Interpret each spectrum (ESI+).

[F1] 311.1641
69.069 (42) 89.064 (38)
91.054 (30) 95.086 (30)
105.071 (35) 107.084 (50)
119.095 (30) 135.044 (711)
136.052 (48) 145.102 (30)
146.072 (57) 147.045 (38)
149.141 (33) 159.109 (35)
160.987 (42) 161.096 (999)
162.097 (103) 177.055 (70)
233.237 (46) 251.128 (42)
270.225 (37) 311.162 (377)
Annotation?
Formula C20H22O3, ion [M+H]+. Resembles Avobenzone (COc1ccc(C(=O)CC(=O)c2ccc(C(C)(C)C)cc2)cc1) but not peak for peak; possibly an isomer. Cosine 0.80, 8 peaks. tR 10.7 min.
Annotated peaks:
- m/z 135.044 C8H7O2+
- m/z 161.096 C11H13O+
- m/z 177.055 C10H9O3+
- m/z 311.162 C20H23O3+ precursor

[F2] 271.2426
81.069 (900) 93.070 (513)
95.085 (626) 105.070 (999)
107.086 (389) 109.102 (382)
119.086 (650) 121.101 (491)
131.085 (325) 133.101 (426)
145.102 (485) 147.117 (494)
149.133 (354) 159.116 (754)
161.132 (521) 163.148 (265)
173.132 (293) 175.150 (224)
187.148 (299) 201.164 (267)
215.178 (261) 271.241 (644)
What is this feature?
Composition C20H31+; not identified further. tR 10.8 min.
Annotated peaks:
- m/z 81.069 C6H9+
- m/z 93.070 C7H9+
- m/z 95.085 C7H11+
- m/z 105.070 C8H9+
- m/z 107.086 C8H11+
- m/z 109.102 C8H13+
- m/z 119.086 C9H11+
- m/z 121.101 C9H13+
- m/z 131.085 C10H11+
- m/z 133.101 C10H13+
- m/z 147.117 C11H15+
- m/z 149.133 C11H17+
- m/z 159.116 C12H15+
- m/z 161.132 C12H17+
- m/z 163.148 C12H19+
- m/z 173.132 C13H17+ (C7H14 lost)
- m/z 187.148 C14H19+ (C6H12 lost)
- m/z 201.164 C15H21+ (C5H10 lost)

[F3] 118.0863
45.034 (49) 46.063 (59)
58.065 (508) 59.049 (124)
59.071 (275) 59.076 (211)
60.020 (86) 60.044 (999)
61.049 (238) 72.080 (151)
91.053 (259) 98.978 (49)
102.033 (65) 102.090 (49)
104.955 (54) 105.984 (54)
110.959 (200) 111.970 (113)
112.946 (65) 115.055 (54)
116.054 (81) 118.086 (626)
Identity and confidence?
Composition C5H12NO2+; not identified further. tR 10.8 min.
Annotated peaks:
- m/z 45.034 C2H5O+ (C3H7NO lost)
- m/z 58.065 C3H8N+ (C2H4O2 lost)
- m/z 59.049 C3H7O+ (C2H5NO lost)
- m/z 60.044 C2H6NO+ (C3H6O lost)
- m/z 72.080 C4H10N+ (CH2O2 lost)
- m/z 118.086 C5H12NO2+ precursor

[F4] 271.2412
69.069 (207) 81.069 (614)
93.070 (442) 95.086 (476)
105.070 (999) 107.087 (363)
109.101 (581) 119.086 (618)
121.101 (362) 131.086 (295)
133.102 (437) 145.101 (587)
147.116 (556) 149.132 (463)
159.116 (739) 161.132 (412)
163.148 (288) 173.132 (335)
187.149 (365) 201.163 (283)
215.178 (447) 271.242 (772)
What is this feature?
Composition C20H31+; not identified further. tR 10.8 min.
Annotated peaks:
- m/z 69.069 C5H9+
- m/z 81.069 C6H9+
- m/z 93.070 C7H9+
- m/z 95.086 C7H11+
- m/z 105.070 C8H9+
- m/z 109.101 C8H13+
- m/z 119.086 C9H11+
- m/z 121.101 C9H13+
- m/z 131.086 C10H11+
- m/z 133.102 C10H13+
- m/z 145.101 C11H13+
- m/z 147.116 C11H15+
- m/z 149.132 C11H17+
- m/z 159.116 C12H15+
- m/z 161.132 C12H17+
- m/z 163.148 C12H19+
- m/z 173.132 C13H17+ (C7H14 lost)
- m/z 187.149 C14H19+ (C6H12 lost)
- m/z 201.163 C15H21+ (C5H10 lost)
- m/z 215.178 C16H23+ (C4H8 lost)
- m/z 271.242 C20H31+ precursor

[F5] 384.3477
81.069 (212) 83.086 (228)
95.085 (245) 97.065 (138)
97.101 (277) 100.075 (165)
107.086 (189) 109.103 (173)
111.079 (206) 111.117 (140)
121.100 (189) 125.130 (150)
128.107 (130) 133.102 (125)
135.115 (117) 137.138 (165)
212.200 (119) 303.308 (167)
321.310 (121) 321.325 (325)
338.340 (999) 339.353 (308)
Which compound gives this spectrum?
Composition C23H46NO3+; not identified further. tR 10.9 min.
Annotated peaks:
- m/z 81.069 C6H9+
- m/z 83.086 C6H11+
- m/z 95.085 C7H11+
- m/z 97.065 C6H9O+
- m/z 97.101 C7H13+
- m/z 100.075 C5H10NO+
- m/z 107.086 C8H11+
- m/z 111.079 C7H11O+
- m/z 111.117 C8H15+
- m/z 121.100 C9H13+
- m/z 128.107 C7H14NO+
- m/z 133.102 C10H13+
- m/z 212.200 C13H26NO+
- m/z 338.340 C22H44NO+ (CH2O2 lost)

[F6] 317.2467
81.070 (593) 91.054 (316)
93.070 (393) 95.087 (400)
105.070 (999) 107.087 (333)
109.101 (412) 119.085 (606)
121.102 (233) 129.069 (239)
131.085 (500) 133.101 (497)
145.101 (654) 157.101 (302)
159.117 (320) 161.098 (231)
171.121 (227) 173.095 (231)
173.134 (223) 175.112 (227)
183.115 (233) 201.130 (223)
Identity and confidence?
Composition C21H33O2+; not identified further. tR 10.9 min.
Annotated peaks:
- m/z 81.070 C6H9+
- m/z 91.054 C7H7+
- m/z 93.070 C7H9+
- m/z 105.070 C8H9+
- m/z 109.101 C8H13+
- m/z 119.085 C9H11+
- m/z 121.102 C9H13+
- m/z 129.069 C10H9+
- m/z 131.085 C10H11+
- m/z 133.101 C10H13+
- m/z 145.101 C11H13+
- m/z 157.101 C12H13+
- m/z 159.117 C12H15+
- m/z 173.095 C12H13O+
- m/z 175.112 C12H15O+

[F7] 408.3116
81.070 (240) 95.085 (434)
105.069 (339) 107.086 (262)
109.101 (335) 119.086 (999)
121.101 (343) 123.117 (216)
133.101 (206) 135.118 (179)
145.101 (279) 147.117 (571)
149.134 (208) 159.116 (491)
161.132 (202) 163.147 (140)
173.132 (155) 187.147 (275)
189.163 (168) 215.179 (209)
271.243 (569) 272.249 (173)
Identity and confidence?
Likely formula C24H38O4 ([M+NH4]+, ion C24H42NO4+). tR 10.9 min.
Annotated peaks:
- m/z 81.070 C6H9+
- m/z 95.085 C7H11+
- m/z 105.069 C8H9+
- m/z 107.086 C8H11+
- m/z 109.101 C8H13+
- m/z 119.086 C9H11+
- m/z 121.101 C9H13+
- m/z 123.117 C9H15+
- m/z 133.101 C10H13+
- m/z 135.118 C10H15+
- m/z 145.101 C11H13+
- m/z 147.117 C11H15+
- m/z 159.116 C12H15+
- m/z 161.132 C12H17+
- m/z 173.132 C13H17+
- m/z 189.163 C14H21+
- m/z 215.179 C16H23+
- m/z 271.243 C20H31+

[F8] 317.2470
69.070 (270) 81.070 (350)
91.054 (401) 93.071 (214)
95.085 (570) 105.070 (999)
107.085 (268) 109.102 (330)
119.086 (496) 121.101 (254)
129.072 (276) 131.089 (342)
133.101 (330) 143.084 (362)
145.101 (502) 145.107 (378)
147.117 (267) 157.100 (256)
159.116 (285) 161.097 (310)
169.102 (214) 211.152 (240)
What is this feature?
Composition C21H33O2+; not identified further. tR 10.9 min.
Annotated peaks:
- m/z 69.070 C5H9+
- m/z 81.070 C6H9+
- m/z 91.054 C7H7+
- m/z 95.085 C7H11+
- m/z 105.070 C8H9+
- m/z 107.085 C8H11+
- m/z 109.102 C8H13+
- m/z 119.086 C9H11+
- m/z 121.101 C9H13+
- m/z 133.101 C10H13+
- m/z 145.101 C11H13+
- m/z 147.117 C11H15+
- m/z 159.116 C12H15+
- m/z 161.097 C11H13O+

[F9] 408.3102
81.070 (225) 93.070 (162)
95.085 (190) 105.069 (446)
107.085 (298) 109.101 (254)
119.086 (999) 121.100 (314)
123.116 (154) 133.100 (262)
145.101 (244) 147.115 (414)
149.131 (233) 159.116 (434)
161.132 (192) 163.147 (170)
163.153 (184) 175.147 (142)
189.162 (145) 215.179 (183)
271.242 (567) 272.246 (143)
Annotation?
Likely formula C24H38O4 ([M+NH4]+, ion C24H42NO4+). tR 10.9 min.
Annotated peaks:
- m/z 81.070 C6H9+
- m/z 93.070 C7H9+
- m/z 95.085 C7H11+
- m/z 105.069 C8H9+
- m/z 107.085 C8H11+
- m/z 109.101 C8H13+
- m/z 119.086 C9H11+
- m/z 121.100 C9H13+
- m/z 123.116 C9H15+
- m/z 145.101 C11H13+
- m/z 161.132 C12H17+
- m/z 175.147 C13H19+
- m/z 215.179 C16H23+
- m/z 271.242 C20H31+

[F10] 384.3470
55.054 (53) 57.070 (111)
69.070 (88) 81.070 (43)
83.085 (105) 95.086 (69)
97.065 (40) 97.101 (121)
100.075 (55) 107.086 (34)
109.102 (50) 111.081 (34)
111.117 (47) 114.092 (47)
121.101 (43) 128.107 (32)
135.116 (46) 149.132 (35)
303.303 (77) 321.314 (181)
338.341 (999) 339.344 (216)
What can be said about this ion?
Likely formula C23H45NO3 ([M+H]+, ion C23H46NO3+). tR 11.0 min.
Annotated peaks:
- m/z 55.054 C4H7+
- m/z 57.070 C4H9+
- m/z 69.070 C5H9+
- m/z 81.070 C6H9+
- m/z 83.085 C6H11+
- m/z 95.086 C7H11+
- m/z 97.101 C7H13+
- m/z 100.075 C5H10NO+
- m/z 109.102 C8H13+
- m/z 111.117 C8H15+
- m/z 114.092 C6H12NO+
- m/z 121.101 C9H13+
- m/z 135.116 C10H15+
- m/z 303.303 C22H39+ (CH7NO3 lost)
- m/z 321.314 C22H41O+ (CH5NO2 lost)
- m/z 338.341 C22H44NO+ (CH2O2 lost)

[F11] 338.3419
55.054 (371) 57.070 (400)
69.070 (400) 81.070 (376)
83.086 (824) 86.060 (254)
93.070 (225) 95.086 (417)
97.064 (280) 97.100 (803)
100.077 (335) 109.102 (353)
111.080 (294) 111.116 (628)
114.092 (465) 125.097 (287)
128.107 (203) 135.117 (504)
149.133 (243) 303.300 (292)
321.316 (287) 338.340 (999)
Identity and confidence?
Composition C22H44NO+; not identified further. Class: Fatty Acyls. tR 11.0 min.
Annotated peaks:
- m/z 55.054 C4H7+
- m/z 57.070 C4H9+
- m/z 69.070 C5H9+
- m/z 81.070 C6H9+
- m/z 83.086 C6H11+
- m/z 86.060 C4H8NO+
- m/z 93.070 C7H9+
- m/z 95.086 C7H11+
- m/z 97.064 C6H9O+
- m/z 97.100 C7H13+
- m/z 109.102 C8H13+
- m/z 111.080 C7H11O+
- m/z 111.116 C8H15+
- m/z 114.092 C6H12NO+
- m/z 125.097 C8H13O+
- m/z 128.107 C7H14NO+
- m/z 135.117 C10H15+
- m/z 149.133 C11H17+
- m/z 321.316 C22H41O+ (NH3 lost)
- m/z 338.340 C22H44NO+ precursor

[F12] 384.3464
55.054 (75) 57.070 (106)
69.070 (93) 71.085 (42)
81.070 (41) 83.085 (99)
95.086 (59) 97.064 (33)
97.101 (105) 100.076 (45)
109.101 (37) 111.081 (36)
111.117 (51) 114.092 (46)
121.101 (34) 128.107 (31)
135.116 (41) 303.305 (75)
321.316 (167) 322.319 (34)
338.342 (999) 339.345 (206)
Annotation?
Likely formula C23H45NO3 ([M+H]+, ion C23H46NO3+). tR 11.0 min.
Annotated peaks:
- m/z 55.054 C4H7+
- m/z 57.070 C4H9+
- m/z 69.070 C5H9+
- m/z 71.085 C5H11+
- m/z 81.070 C6H9+
- m/z 83.085 C6H11+
- m/z 95.086 C7H11+
- m/z 97.101 C7H13+
- m/z 100.076 C5H10NO+
- m/z 111.117 C8H15+
- m/z 114.092 C6H12NO+
- m/z 135.116 C10H15+
- m/z 303.305 C22H39+ (CH7NO3 lost)
- m/z 321.316 C22H41O+ (CH5NO2 lost)
- m/z 338.342 C22H44NO+ (CH2O2 lost)

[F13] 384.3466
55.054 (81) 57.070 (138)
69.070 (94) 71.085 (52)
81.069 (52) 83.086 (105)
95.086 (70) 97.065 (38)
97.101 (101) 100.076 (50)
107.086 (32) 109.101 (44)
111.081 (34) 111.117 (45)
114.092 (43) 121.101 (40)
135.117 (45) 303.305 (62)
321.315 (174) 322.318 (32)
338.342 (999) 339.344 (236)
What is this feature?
Likely formula C23H45NO3 ([M+H]+, ion C23H46NO3+). tR 11.0 min.
Annotated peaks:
- m/z 55.054 C4H7+
- m/z 57.070 C4H9+
- m/z 69.070 C5H9+
- m/z 71.085 C5H11+
- m/z 81.069 C6H9+
- m/z 83.086 C6H11+
- m/z 95.086 C7H11+
- m/z 97.101 C7H13+
- m/z 100.076 C5H10NO+
- m/z 109.101 C8H13+
- m/z 111.117 C8H15+
- m/z 114.092 C6H12NO+
- m/z 135.117 C10H15+
- m/z 303.305 C22H39+ (CH7NO3 lost)
- m/z 321.315 C22H41O+ (CH5NO2 lost)
- m/z 338.342 C22H44NO+ (CH2O2 lost)

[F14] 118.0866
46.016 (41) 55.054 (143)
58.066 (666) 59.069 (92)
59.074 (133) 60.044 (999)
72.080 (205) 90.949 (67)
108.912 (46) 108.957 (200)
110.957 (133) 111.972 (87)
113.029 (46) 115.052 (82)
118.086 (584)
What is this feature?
Composition C5H12NO2+; not identified further. tR 11.1 min.
Annotated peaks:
- m/z 55.054 C4H7+ (CH5NO2 lost)
- m/z 58.066 C3H8N+ (C2H4O2 lost)
- m/z 60.044 C2H6NO+ (C3H6O lost)
- m/z 72.080 C4H10N+ (CH2O2 lost)
- m/z 118.086 C5H12NO2+ precursor

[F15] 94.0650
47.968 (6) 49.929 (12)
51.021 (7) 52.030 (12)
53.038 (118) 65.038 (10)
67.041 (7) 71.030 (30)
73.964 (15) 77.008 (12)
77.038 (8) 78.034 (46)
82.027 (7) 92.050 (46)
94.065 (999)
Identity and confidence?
Composition C6H8N+; not identified further. tR 11.1 min.
Annotated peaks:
- m/z 53.038 C4H5+ (C2H3N lost)
- m/z 77.038 C6H5+ (NH3 lost)
- m/z 78.034 C5H4N+ (CH4 lost)
- m/z 94.065 C6H8N+ precursor

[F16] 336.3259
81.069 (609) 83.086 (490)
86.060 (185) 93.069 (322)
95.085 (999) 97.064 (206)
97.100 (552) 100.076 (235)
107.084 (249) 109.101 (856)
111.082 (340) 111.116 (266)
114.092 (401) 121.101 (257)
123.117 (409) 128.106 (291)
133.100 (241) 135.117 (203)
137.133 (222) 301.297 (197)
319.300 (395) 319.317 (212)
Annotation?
Likely formula C22H41NO ([M+H]+, ion C22H42NO+). tR 11.2 min.
Annotated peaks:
- m/z 81.069 C6H9+
- m/z 83.086 C6H11+
- m/z 86.060 C4H8NO+
- m/z 93.069 C7H9+
- m/z 95.085 C7H11+
- m/z 97.064 C6H9O+
- m/z 97.100 C7H13+
- m/z 100.076 C5H10NO+
- m/z 109.101 C8H13+
- m/z 111.116 C8H15+
- m/z 114.092 C6H12NO+
- m/z 121.101 C9H13+
- m/z 123.117 C9H15+
- m/z 128.106 C7H14NO+
- m/z 135.117 C10H15+
- m/z 137.133 C10H17+
- m/z 319.300 C22H39O+ (NH3 lost)

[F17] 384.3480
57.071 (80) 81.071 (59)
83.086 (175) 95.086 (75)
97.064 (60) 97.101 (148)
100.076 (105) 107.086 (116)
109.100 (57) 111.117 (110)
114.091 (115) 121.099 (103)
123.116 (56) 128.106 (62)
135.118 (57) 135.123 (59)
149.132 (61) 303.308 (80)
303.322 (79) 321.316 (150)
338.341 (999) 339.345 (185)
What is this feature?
Likely formula C23H45NO3 ([M+H]+, ion C23H46NO3+). tR 11.2 min.
Annotated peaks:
- m/z 81.071 C6H9+
- m/z 83.086 C6H11+
- m/z 95.086 C7H11+
- m/z 97.064 C6H9O+
- m/z 97.101 C7H13+
- m/z 100.076 C5H10NO+
- m/z 107.086 C8H11+
- m/z 109.100 C8H13+
- m/z 111.117 C8H15+
- m/z 114.091 C6H12NO+
- m/z 128.106 C7H14NO+
- m/z 135.118 C10H15+
- m/z 149.132 C11H17+
- m/z 321.316 C22H41O+ (CH5NO2 lost)
- m/z 338.341 C22H44NO+ (CH2O2 lost)

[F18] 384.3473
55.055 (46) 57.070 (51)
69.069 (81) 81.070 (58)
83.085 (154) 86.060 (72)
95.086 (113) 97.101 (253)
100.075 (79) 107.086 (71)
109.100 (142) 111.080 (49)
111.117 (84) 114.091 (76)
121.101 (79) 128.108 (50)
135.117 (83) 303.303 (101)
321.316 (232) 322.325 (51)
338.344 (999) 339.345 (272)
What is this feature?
Likely formula C23H45NO3 ([M+H]+, ion C23H46NO3+). tR 11.2 min.
Annotated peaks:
- m/z 55.055 C4H7+
- m/z 57.070 C4H9+
- m/z 81.070 C6H9+
- m/z 83.085 C6H11+
- m/z 86.060 C4H8NO+
- m/z 95.086 C7H11+
- m/z 97.101 C7H13+
- m/z 100.075 C5H10NO+
- m/z 107.086 C8H11+
- m/z 111.080 C7H11O+
- m/z 111.117 C8H15+
- m/z 114.091 C6H12NO+
- m/z 121.101 C9H13+
- m/z 128.108 C7H14NO+
- m/z 135.117 C10H15+
- m/z 303.303 C22H39+ (CH7NO3 lost)
- m/z 321.316 C22H41O+ (CH5NO2 lost)
- m/z 338.344 C22H44NO+ (CH2O2 lost)

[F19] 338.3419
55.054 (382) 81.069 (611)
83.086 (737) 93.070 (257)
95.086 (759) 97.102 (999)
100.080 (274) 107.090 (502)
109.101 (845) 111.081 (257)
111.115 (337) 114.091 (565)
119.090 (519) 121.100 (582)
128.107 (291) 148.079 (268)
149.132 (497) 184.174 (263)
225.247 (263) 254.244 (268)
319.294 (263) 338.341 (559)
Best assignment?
Composition C22H44NO+; not identified further. Possibly an in-source product of F17. tR 11.3 min.
Annotated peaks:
- m/z 55.054 C4H7+
- m/z 81.069 C6H9+
- m/z 83.086 C6H11+
- m/z 93.070 C7H9+
- m/z 95.086 C7H11+
- m/z 97.102 C7H13+
- m/z 109.101 C8H13+
- m/z 111.081 C7H11O+
- m/z 114.091 C6H12NO+
- m/z 121.100 C9H13+
- m/z 128.107 C7H14NO+
- m/z 149.132 C11H17+
- m/z 338.341 C22H44NO+ precursor

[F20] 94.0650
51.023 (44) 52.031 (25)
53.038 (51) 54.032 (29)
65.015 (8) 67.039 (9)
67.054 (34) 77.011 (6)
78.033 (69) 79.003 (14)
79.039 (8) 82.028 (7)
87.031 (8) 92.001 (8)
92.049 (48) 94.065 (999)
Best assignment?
Composition C6H8N+; not identified further. tR 11.4 min.
Annotated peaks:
- m/z 51.023 C4H3+ (C2H5N lost)
- m/z 53.038 C4H5+ (C2H3N lost)
- m/z 67.054 C5H7+ (HCN lost)
- m/z 78.033 C5H4N+ (CH4 lost)
- m/z 94.065 C6H8N+ precursor

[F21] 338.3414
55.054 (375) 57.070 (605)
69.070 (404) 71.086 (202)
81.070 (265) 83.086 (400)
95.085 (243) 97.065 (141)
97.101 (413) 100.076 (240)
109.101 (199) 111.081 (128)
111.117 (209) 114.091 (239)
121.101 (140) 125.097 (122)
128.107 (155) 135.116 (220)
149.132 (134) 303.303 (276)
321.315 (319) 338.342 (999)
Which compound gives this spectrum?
Composition C22H44NO+; not identified further. tR 11.4 min.
Annotated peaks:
- m/z 55.054 C4H7+
- m/z 57.070 C4H9+
- m/z 69.070 C5H9+
- m/z 71.086 C5H11+
- m/z 81.070 C6H9+
- m/z 83.086 C6H11+
- m/z 95.085 C7H11+
- m/z 97.065 C6H9O+
- m/z 97.101 C7H13+
- m/z 100.076 C5H10NO+
- m/z 109.101 C8H13+
- m/z 111.081 C7H11O+
- m/z 111.117 C8H15+
- m/z 114.091 C6H12NO+
- m/z 121.101 C9H13+
- m/z 125.097 C8H13O+
- m/z 128.107 C7H14NO+
- m/z 135.116 C10H15+
- m/z 149.132 C11H17+
- m/z 303.303 C22H39+ (H2O + NH3 lost)
- m/z 321.315 C22H41O+ (NH3 lost)
- m/z 338.342 C22H44NO+ precursor

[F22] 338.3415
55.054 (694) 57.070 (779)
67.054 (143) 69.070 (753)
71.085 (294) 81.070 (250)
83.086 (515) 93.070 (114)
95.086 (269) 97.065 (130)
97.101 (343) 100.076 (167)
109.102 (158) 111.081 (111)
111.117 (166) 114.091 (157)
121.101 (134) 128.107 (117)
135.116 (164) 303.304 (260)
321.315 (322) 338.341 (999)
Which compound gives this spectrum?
Composition C22H44NO+; not identified further. Class: Fatty Acyls. tR 11.5 min.
Annotated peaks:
- m/z 55.054 C4H7+
- m/z 57.070 C4H9+
- m/z 67.054 C5H7+
- m/z 69.070 C5H9+
- m/z 71.085 C5H11+
- m/z 81.070 C6H9+
- m/z 83.086 C6H11+
- m/z 93.070 C7H9+
- m/z 95.086 C7H11+
- m/z 97.065 C6H9O+
- m/z 97.101 C7H13+
- m/z 100.076 C5H10NO+
- m/z 109.102 C8H13+
- m/z 111.081 C7H11O+
- m/z 111.117 C8H15+
- m/z 114.091 C6H12NO+
- m/z 121.101 C9H13+
- m/z 128.107 C7H14NO+
- m/z 135.116 C10H15+
- m/z 303.304 C22H39+ (H2O + NH3 lost)
- m/z 321.315 C22H41O+ (NH3 lost)
- m/z 338.341 C22H44NO+ precursor

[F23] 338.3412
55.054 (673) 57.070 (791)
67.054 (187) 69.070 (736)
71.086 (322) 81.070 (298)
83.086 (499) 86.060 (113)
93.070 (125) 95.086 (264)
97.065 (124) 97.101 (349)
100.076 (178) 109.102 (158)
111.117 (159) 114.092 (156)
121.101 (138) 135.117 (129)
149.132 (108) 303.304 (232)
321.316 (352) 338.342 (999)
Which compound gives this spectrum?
Composition C22H44NO+; not identified further. tR 11.5 min.
Annotated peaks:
- m/z 55.054 C4H7+
- m/z 57.070 C4H9+
- m/z 67.054 C5H7+
- m/z 69.070 C5H9+
- m/z 71.086 C5H11+
- m/z 81.070 C6H9+
- m/z 83.086 C6H11+
- m/z 86.060 C4H8NO+
- m/z 93.070 C7H9+
- m/z 95.086 C7H11+
- m/z 97.065 C6H9O+
- m/z 97.101 C7H13+
- m/z 100.076 C5H10NO+
- m/z 109.102 C8H13+
- m/z 111.117 C8H15+
- m/z 114.092 C6H12NO+
- m/z 121.101 C9H13+
- m/z 135.117 C10H15+
- m/z 149.132 C11H17+
- m/z 303.304 C22H39+ (H2O + NH3 lost)
- m/z 321.316 C22H41O+ (NH3 lost)
- m/z 338.342 C22H44NO+ precursor

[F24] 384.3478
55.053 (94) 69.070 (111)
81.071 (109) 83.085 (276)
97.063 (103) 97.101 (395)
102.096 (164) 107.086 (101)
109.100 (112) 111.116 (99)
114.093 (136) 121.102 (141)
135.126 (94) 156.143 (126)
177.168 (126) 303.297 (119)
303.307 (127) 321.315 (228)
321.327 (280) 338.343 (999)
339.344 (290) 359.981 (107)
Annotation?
Composition C23H46NO3+; not identified further. tR 11.6 min.
Annotated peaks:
- m/z 69.070 C5H9+
- m/z 83.085 C6H11+
- m/z 97.101 C7H13+
- m/z 107.086 C8H11+
- m/z 109.100 C8H13+
- m/z 111.116 C8H15+
- m/z 121.102 C9H13+
- m/z 321.315 C22H41O+ (CH5NO2 lost)
- m/z 338.343 C22H44NO+ (CH2O2 lost)

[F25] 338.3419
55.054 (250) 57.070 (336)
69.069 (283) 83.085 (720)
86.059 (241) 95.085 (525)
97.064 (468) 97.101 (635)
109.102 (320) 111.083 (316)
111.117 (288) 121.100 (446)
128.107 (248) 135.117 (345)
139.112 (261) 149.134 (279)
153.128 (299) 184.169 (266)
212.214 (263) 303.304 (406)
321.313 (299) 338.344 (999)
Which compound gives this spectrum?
[M+H]+ of C22H43NO. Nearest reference: FA 22:1 amide; the fit is partial. May be an in-source fragment of F24. tR 11.7 min.
Annotated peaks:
- m/z 55.054 C4H7+
- m/z 57.070 C4H9+
- m/z 69.069 C5H9+
- m/z 83.085 C6H11+
- m/z 86.059 C4H8NO+
- m/z 95.085 C7H11+
- m/z 97.064 C6H9O+
- m/z 97.101 C7H13+
- m/z 111.117 C8H15+
- m/z 121.100 C9H13+
- m/z 128.107 C7H14NO+
- m/z 135.117 C10H15+
- m/z 139.112 C9H15O+
- m/z 184.169 C11H22NO+
- m/z 303.304 C22H39+ (H2O + NH3 lost)
- m/z 338.344 C22H44NO+ precursor

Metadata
Sample origin: Dictyotales
Mass spectrometer: UHPLC-ESI-MS qTof
Preparation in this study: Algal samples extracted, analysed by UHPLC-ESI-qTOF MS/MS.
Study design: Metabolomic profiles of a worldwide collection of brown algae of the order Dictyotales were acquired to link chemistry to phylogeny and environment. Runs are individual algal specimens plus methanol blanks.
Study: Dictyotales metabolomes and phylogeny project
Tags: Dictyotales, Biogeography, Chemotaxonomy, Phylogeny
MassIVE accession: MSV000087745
